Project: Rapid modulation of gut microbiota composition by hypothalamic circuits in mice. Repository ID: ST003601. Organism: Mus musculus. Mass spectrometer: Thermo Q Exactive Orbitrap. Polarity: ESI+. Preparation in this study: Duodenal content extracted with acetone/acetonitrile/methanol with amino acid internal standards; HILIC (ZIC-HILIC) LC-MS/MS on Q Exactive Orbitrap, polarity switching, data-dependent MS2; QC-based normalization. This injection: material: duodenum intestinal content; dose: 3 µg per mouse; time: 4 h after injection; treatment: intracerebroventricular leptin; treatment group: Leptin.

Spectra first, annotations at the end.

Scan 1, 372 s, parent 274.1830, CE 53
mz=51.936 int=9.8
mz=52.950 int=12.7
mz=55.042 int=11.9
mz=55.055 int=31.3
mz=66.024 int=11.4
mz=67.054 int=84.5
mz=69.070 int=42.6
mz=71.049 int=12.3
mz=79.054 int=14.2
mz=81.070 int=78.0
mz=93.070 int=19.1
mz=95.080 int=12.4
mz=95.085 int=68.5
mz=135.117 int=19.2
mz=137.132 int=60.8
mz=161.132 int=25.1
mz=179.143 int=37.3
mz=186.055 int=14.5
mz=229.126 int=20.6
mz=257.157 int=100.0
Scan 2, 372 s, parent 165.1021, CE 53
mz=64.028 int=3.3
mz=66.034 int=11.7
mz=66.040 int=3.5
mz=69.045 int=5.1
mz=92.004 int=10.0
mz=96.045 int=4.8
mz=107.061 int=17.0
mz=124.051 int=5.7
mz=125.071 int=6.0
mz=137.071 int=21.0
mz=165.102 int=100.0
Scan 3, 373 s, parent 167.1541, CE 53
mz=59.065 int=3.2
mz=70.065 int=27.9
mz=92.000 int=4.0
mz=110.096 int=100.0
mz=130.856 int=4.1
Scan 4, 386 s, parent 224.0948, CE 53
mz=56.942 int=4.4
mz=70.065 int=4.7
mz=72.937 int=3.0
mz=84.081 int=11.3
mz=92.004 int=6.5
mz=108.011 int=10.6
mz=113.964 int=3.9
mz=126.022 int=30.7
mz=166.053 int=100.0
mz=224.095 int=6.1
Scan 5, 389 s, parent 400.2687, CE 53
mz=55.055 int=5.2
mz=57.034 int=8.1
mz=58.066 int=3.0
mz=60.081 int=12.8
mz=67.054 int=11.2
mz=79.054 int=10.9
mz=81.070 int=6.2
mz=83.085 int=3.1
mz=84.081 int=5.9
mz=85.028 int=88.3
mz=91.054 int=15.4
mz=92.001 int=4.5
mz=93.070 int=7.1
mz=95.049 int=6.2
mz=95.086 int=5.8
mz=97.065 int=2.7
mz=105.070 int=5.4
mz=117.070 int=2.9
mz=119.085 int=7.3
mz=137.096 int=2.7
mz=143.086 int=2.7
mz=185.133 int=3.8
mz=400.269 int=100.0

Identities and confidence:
1 (274.1830): Composition C14H28NO2S+; not identified further.
Peaks:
- 55.055 C4H7+
- 67.054 C5H7+
- 69.070 C5H9+
- 71.049 C4H7O+
- 79.054 C6H7+
- 81.070 C6H9+
- 93.070 C7H9+
- 95.085 C7H11+
- 135.117 C10H15+
- 137.132 C10H17+
- 161.132 C12H17+
- 179.143 C12H19O+ (loss of C2H9NOS)
- 229.126 C12H21O2S+ (loss of C2H7N)
- 257.157 C14H25O2S+ (loss of NH3)
2 (165.1021): Composition C9H13N2O+; not identified further.
Peaks:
- 66.034 C4H4N+ (loss of C5H9NO)
- 69.045 C3H5N2+ (loss of C6H8O)
- 96.045 C5H6NO+ (loss of C4H7N)
- 107.061 C6H7N2+ (loss of C3H6O)
- 125.071 C6H9N2O+ (loss of C3H4)
- 137.071 C7H9N2O+ (loss of C2H4)
- 165.102 C9H13N2O+ (precursor)
3 (167.1541): Composition C10H19N2+; not identified further.
Peaks:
- 70.065 C4H8N+ (loss of C6H11N)
- 110.096 C7H12N+ (loss of C3H7N)
4 (224.0948): C8H18NO4S+ fits the precursor and fragments; [M+H]+ of C8H17NO4S. Structure not assigned.
Peaks:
- 70.065 C4H8N+
- 84.081 C5H10N+
- 108.011 C2H6NO2S+
- 126.022 C2H8NO3S+ (loss of C6H10O)
- 166.053 C5H12NO3S+ (loss of C3H6O)
- 224.095 C8H18NO4S+ (precursor)
5 (400.2687): Level 3: CAR 14:2;O2 | C21H37NO6 | [M+H]+. The places of the oxygens and of any double bond are not determined.
Peaks:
- 55.055 C4H7+
- 57.034 C3H5O+
- 60.081 C3H10N+
- 67.054 C5H7+
- 79.054 C6H7+
- 81.070 C6H9+
- 84.081 C5H10N+
- 85.028 C4H5O2+
- 91.054 C7H7+
- 93.070 C7H9+
- 95.049 C6H7O+
- 95.086 C7H11+
- 105.070 C8H9+
- 119.085 C9H11+
- 185.133 C14H17+
- 400.269 C21H38NO6+ (precursor)
